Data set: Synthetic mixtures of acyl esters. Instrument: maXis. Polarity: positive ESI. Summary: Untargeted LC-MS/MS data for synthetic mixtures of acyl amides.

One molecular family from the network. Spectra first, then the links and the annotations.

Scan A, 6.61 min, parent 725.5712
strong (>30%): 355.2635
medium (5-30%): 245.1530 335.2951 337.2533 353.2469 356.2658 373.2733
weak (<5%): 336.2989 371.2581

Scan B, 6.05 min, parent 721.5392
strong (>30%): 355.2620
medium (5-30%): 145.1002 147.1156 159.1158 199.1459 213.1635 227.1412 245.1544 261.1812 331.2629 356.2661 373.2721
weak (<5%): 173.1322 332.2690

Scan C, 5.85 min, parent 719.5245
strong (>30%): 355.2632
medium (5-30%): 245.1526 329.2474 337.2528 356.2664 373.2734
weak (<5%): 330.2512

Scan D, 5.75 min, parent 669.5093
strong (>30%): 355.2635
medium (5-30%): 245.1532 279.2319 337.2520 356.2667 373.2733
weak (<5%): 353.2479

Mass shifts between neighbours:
A vs D: delta m/z 56.0618, +C4H8
A vs C: delta m/z 6.0466, +H6
B vs D: delta m/z 52.0298, +C4H4

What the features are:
A: *OC1CCC2(C)C(C1)CC(O)C1C2CC(O)C2(C)C(C(C)CCC(=O)O)CCC12 with * = one 22:3 acyl chain, C46H76O6, [M+H]+ (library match).
D: Ion C42H69O6+, likely [M+H]+ of C42H68O6; structure open.
C: Ion formula C46H71O6+; adduct and structure open. Class: Steroids and steroid derivatives.
B: Ion formula C46H73O6+; adduct and structure open. Class: Steroids and steroid derivatives.
